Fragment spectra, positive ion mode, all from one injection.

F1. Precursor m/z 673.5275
184.073 = 1.00 <C5H15NO4P+>
86.096 = 0.06 <C5H12N+>
218.834 = 0.04
272.021 = 0.04
291.195 = 0.03
356.213 = 0.03
267.066 = 0.03
278.721 = 0.03
83.980 = 0.03
Annotation: Fragments are those of a sphingomyelin. Mass fits SM 32:2;O2, C37H73N2O6P, as [M+H]+. Sum composition; the individual chains are not resolved. Elutes at 10.2 min.

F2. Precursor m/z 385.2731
67.054 = 1.00 <C5H7+>
93.070 = 0.94 <C7H9+>
91.054 = 0.91 <C7H7+>
79.054 = 0.83 <C6H7+>
81.070 = 0.71 <C6H9+>
95.085 = 0.59 <C7H11+>
107.085 = 0.51 <C8H11+>
105.070 = 0.50 <C8H9+>
385.274 = 0.49 <C25H37O3+ precursor>
119.085 = 0.47 <C9H11+>
131.085 = 0.45 <C10H11+>
324.326 = 0.41
117.070 = 0.34 <C9H9+>
133.101 = 0.29 <C10H13+>
Annotation: The ion is C25H37O3+. May be an in-source fragment. Estimated probability 0.99. Elutes at 10.3 min.

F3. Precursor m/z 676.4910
184.073 = 1.00 <C5H15NO4P+>
86.096 = 0.07 <C5H12N+>
539.017 = 0.04
197.115 = 0.03
505.469 = 0.03
457.845 = 0.03
245.977 = 0.03
197.172 = 0.03
245.298 = 0.03
81.000 = 0.03
Annotation: [M+H]+ of PC 28:1, C36H70NO8P (rule-based lipid annotation). Elutes at 10.3 min.

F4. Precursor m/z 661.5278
184.073 = 1.00 <C5H15NO4P+>
86.096 = 0.07 <C5H12N+>
171.014 = 0.04
124.999 = 0.03
Annotation: SM 31:1;O2, C36H73N2O6P, [M+H]+; sphingomyelin by its class-specific fragments. Only the total of carbons and double bonds is known. Elutes at 10.3 min.

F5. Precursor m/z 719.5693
184.073 = 1.00 <C5H15NO4P+>
86.096 = 0.06 <C5H12N+>
125.000 = 0.04
651.645 = 0.03
446.699 = 0.03
105.947 = 0.03
156.919 = 0.03
121.044 = 0.03
Annotation: C39H80N2O7P+; most likely C39H79N2O7P as [M+H]+. No structure assigned. Estimated probability 0.91. Elutes at 10.3 min.

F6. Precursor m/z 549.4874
95.085 = 1.00 <C7H11+>
549.487 = 0.86 <C35H65O4+ precursor>
57.070 = 0.82 <C4H9+>
71.085 = 0.76 <C5H11+>
83.085 = 0.74 <C6H11+>
81.070 = 0.61 <C6H9+>
85.101 = 0.57 <C6H13+>
69.070 = 0.54 <C5H9+>
109.101 = 0.51 <C8H13+>
121.101 = 0.41 <C9H13+>
97.101 = 0.41 <C7H13+>
67.054 = 0.40 <C5H7+>
135.117 = 0.31 <C10H15+>
55.054 = 0.21 <C4H7+>
Annotation: The ion is C35H65O4+. Likely class: Glycerolipids. Estimated probability 1.00. Elutes at 10.3 min.

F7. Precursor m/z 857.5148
283.018 = 1.00 <C6H13NaO9P+>
575.498 = 0.10 <C35H68NaO4+>
95.085 = 0.06 <C7H11+>
597.482 = 0.06
69.070 = 0.05 <C5H9+>
203.053 = 0.05 <C6H12NaO6+>
81.070 = 0.05 <C6H9+>
67.054 = 0.05 <C5H7+>
265.005 = 0.05
269.790 = 0.04
135.116 = 0.04 <C10H15+>
93.070 = 0.04 <C7H9+>
802.113 = 0.04
143.879 = 0.04
Annotation: C43H79NaO13P+; most likely C43H79O13P as [M+Na]+. No structure assigned. Likely class: Glycerophospholipids. Estimated probability 0.93. Elutes at 10.3 min.

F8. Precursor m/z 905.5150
283.018 = 1.00 <C6H13NaO9P+>
645.482 = 0.17
286.988 = 0.13
623.501 = 0.11
798.255 = 0.06
355.922 = 0.06
203.053 = 0.05 <C6H12NaO6+>
265.009 = 0.05 <C6H11NaO8P+>
142.937 = 0.05
67.054 = 0.05 <C5H7+>
Annotation: [M+Na]+ of PI 38:6, C47H79O13P. Estimated probability 0.96. Elutes at 10.4 min.

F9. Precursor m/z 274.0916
121.028 = 1.00 <C7H5O2+>
167.034 = 0.42 <C8H7O4+>
197.044 = 0.41 <C9H9O5+ (C2H7NO2 lost)>
151.039 = 0.24 <C8H7O3+>
179.033 = 0.19 <C9H7O4+ (C2H9NO3 lost)>
60.044 = 0.18 <C2H6NO+>
150.055 = 0.16 <C8H8NO2+>
196.060 = 0.16 <C9H10NO4+ (C2H6O3 lost)>
274.092 = 0.15 <C11H16NO7+ precursor>
214.070 = 0.13 <C9H12NO5+ (C2H4O2 lost)>
178.050 = 0.11 <C9H8NO3+ (C2H8O4 lost)>
166.050 = 0.10 <C8H8NO3+>
232.081 = 0.10 <C9H14NO6+ (C2H2O lost)>
103.039 = 0.09 <C4H7O3+>
Annotation: C11H16NO7+; most likely C11H19NO9 as [M+H-2H2O]+. No structure assigned. Likely class: Organooxygen compounds. Estimated probability 0.91. Elutes at 10.4 min.
Chance of each structure: N-acetylneuraminate, CC(=O)NC1C(O)CC(O)(C(=O)O)OC1C(O)C(O)CO as [M+H-2H2O]+: 0.30; 5-N-Acetyl-2-deoxy-2,3-didehydro-neuraminic acid, CC(=O)NC1C(O)C=C(C(=O)O)OC1C(O)C(O)CO as [M+H-H2O]+: 0.21; N-acetyl-2,7-anhydro-alpha-neuraminic acid, CC(=O)NC1C(O)CC2(C(=O)O)OC(C(O)CO)C1O2 as [M+H-H2O]+: 0.04; CC(=O)NC1C2CC(O)(OC1C(O)C(O)CO)C(=O)O2 as [M+H-H2O]+: 0.04; other: 0.41

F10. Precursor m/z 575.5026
81.070 = 1.00 <C6H9+>
95.085 = 0.94 <C7H11+>
575.503 = 0.88 <C37H67O4+ precursor>
83.085 = 0.83 <C6H11+>
67.054 = 0.74 <C5H7+>
69.070 = 0.68 <C5H9+>
121.101 = 0.59 <C9H13+>
97.101 = 0.57 <C7H13+>
135.117 = 0.52 <C10H15+>
109.101 = 0.52 <C8H13+>
57.070 = 0.37 <C4H9+>
93.070 = 0.36 <C7H9+>
55.054 = 0.35 <C4H7+>
71.086 = 0.32 <C5H11+>
Annotation: C37H67O4+; most likely C37H68O5 as [M+H-H2O]+. No structure assigned. Likely class: Glycerolipids. Estimated probability 0.93. Elutes at 10.4 min.

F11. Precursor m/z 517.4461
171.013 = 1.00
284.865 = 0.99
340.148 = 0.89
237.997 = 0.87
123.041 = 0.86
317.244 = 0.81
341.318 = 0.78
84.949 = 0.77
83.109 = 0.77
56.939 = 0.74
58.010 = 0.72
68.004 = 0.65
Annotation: Not annotated. Elutes at 10.5 min.

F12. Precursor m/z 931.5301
283.018 = 1.00 <C6H13NaO9P+>
671.496 = 0.24 <C36H73NaO7P+>
286.990 = 0.21
649.515 = 0.12
695.707 = 0.07
172.104 = 0.07
356.135 = 0.07
850.267 = 0.06
135.850 = 0.06
91.054 = 0.06 <C7H7+>
69.070 = 0.06 <C5H9+>
191.058 = 0.06
371.981 = 0.06
260.963 = 0.06
Annotation: C49H81NaO13P+; most likely C49H81O13P as [M+Na]+. No structure assigned. Likely class: Glycerophospholipids. Estimated probability 0.92. Elutes at 10.5 min.

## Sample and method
Organism or sample type: Homo sapiens
MS platform: Thermo Q Exactive Orbitrap
Sample metadata: strain: A549; genotype: wild type; method: reversed phase C18, positive mode; material: lung cancer cells; treatment: 13C3 serine tracer; time: 24 hours
Data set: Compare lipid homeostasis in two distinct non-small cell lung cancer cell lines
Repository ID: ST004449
